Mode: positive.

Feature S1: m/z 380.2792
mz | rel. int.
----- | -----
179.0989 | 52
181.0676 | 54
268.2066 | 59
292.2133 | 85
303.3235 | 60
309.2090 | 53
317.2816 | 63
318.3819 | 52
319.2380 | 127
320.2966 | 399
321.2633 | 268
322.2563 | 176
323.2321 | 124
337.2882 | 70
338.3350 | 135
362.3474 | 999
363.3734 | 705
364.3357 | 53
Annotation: Unassigned. Retention 83.0 min.

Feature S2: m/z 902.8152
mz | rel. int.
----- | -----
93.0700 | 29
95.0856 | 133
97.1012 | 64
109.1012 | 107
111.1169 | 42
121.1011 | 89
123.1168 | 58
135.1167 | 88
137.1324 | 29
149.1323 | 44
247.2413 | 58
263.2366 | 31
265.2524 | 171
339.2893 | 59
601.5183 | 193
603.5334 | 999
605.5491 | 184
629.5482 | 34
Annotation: Lipid: TG 54:3 (C57H104O6, [M+NH4]+). Retention 71.8 min.

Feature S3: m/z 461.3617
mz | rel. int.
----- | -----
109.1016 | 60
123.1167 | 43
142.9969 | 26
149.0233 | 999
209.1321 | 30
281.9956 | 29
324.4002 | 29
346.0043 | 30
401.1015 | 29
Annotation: Fragments: 149.0233 C8H5O3+, 123.1167 C9H15+, 109.1016 C8H13+. Composition C29H49O4+; not identified further. Class: Benzene and substituted derivatives. Confidence 0.98. Retention 76.1 min.

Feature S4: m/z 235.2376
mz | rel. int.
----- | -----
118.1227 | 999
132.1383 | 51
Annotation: Composition C12H31N2O2+; not identified further. Confidence 0.97. Retention 82.1 min.

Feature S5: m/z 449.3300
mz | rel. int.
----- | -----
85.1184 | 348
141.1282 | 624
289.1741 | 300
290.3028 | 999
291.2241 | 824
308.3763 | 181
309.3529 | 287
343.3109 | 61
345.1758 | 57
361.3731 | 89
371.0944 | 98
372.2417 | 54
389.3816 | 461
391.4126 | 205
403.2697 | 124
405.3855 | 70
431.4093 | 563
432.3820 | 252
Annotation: No confident match or formula. Retention 87.2 min.

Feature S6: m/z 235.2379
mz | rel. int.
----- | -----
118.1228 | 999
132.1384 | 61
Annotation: Composition C12H31N2O2+; not identified further. Confidence 0.97. Retention 83.1 min.

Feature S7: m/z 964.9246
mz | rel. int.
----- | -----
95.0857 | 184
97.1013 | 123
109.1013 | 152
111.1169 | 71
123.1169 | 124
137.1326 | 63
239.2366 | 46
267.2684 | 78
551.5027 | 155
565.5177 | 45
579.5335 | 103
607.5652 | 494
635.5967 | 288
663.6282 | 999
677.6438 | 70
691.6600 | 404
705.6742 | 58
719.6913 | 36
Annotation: Level 3: TG 58:0 | C61H118O6 | [M+NH4]+. Retention 74.4 min.

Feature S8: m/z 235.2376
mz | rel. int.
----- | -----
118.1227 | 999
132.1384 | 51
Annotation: Fragment formulas: 132.1384 C7H18NO+, 118.1227 C6H16NO+. Composition C12H31N2O2+; not identified further. Confidence 0.97. Retention 87.2 min.

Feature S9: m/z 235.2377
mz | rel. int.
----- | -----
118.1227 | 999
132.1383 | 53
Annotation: Composition C12H31N2O2+; not identified further. Confidence 0.97. Retention 85.2 min.

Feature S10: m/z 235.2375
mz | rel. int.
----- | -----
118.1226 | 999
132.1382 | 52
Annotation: Composition C12H31N2O2+; not identified further. Confidence 0.97. Retention 80.9 min.

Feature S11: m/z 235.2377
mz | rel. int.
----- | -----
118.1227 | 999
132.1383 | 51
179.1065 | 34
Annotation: Composition C12H31N2O2+; not identified further. Confidence 0.97. Retention 75.8 min.

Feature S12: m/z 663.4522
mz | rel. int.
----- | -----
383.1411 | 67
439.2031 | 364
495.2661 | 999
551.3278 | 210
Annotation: Tris(2,4-di-tert-butylphenyl)phosphate, C42H63O4P, [M+H]+, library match (level 2). SMILES CC(C)(C)c1ccc(OP(=O)(Oc2ccc(C(C)(C)C)cc2C(C)(C)C)Oc2ccc(C(C)(C)C)cc2C(C)(C)C)c(C(C)(C)C)c1 Regioisomers cannot be ruled out by MS2. Compound class: Organic acids and derivatives > Organic phosphoric acids and derivatives. Retention 89.5 min.

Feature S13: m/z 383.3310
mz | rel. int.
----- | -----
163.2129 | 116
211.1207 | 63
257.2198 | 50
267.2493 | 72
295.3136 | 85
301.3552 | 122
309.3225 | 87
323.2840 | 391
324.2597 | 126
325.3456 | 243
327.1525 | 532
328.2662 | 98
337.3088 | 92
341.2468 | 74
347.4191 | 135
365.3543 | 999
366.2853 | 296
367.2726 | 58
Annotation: Not annotated. Retention 79.3 min.

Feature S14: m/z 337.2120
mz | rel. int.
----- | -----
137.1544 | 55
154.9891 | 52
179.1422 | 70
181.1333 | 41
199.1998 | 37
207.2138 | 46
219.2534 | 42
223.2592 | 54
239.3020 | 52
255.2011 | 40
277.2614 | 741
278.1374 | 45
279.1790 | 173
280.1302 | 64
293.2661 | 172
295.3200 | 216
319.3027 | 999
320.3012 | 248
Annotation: No confident match or formula. Retention 87.8 min.

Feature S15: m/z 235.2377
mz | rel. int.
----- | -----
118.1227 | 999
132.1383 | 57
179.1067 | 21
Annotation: Peaks explained: 132.1383 C7H18NO+, 118.1227 C6H16NO+. Composition C12H31N2O2+; not identified further. Confidence 0.97. Retention 89.3 min.

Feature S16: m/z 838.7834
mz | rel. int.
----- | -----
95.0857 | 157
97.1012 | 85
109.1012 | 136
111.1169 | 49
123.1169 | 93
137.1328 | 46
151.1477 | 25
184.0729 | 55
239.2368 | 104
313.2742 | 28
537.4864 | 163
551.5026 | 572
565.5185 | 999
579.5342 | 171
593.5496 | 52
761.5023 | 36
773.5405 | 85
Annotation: Main product ions: 565.5185 C36H69O4+, 551.5026 C35H67O4+. triacylglycerol; TG 49:0; C52H100O6; [M+NH4]+. Sum composition; the individual chains are not resolved. Retention 71.5 min.

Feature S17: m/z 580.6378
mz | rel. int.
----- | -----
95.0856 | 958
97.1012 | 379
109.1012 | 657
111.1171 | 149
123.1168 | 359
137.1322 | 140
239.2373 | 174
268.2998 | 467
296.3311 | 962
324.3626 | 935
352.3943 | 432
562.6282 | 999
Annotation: Main product ions: 562.6282 C39H80N+, 324.3626 C22H46N+, 296.3311 C20H42N+, 95.0856 C7H11+. Likely formula C39H81NO ([M+H]+, ion C39H82NO+). Confidence 0.86. Retention 71.6 min.

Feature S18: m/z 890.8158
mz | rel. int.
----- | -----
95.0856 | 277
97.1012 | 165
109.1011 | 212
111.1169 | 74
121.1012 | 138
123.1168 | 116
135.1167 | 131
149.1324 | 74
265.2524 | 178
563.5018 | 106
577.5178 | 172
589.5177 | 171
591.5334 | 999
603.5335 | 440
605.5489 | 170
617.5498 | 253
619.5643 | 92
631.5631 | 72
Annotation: Lipid: TG 53:2 (C56H104O6, [M+NH4]+). Retention 71.8 min.

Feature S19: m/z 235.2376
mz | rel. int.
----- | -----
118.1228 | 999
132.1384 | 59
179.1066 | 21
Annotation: Main product ions: 132.1384 C7H18NO+, 118.1228 C6H16NO+. Composition C12H31N2O2+; not identified further. Confidence 0.97. Retention 88.3 min.

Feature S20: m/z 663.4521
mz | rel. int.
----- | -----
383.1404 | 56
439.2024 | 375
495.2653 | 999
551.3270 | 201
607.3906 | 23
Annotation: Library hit: Tris(2,4-di-tert-butylphenyl)phosphate; C42H63O4P; [M+H]+; CC(C)(C)c1ccc(OP(=O)(Oc2ccc(C(C)(C)C)cc2C(C)(C)C)Oc2ccc(C(C)(C)C)cc2C(C)(C)C)c(C(C)(C)C)c1. Isomers are not excluded. Belongs to Organic acids and derivatives > Organic phosphoric acids and derivatives. Retention 87.5 min.

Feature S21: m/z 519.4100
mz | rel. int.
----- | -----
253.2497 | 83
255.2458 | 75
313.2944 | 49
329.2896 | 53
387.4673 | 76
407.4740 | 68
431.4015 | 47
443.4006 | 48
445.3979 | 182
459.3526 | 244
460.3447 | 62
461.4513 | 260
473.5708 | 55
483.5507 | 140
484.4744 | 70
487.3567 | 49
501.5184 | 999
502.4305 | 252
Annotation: Unassigned. Retention 83.5 min.

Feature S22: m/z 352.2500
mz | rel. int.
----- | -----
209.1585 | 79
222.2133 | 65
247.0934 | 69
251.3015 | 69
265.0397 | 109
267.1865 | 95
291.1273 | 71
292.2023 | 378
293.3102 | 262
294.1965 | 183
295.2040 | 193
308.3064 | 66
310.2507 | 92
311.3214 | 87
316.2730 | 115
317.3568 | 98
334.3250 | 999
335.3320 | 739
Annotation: No annotation. Retention 86.1 min.

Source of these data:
Organism: Mus musculus; MERS coronavirus
Acquired on: LTQ Orbitrap Velos
Run details: method: lipidomics LC-MS/MS positive mode, LTQ Orbitrap Velos, HSS T3; time: day 7; dose: 5x10^4 pfu; strain: C57BL/6J-hDPP4; material: lung; treatment: icMERS-CoV MA1 infection, 5x10^4 pfu
Project: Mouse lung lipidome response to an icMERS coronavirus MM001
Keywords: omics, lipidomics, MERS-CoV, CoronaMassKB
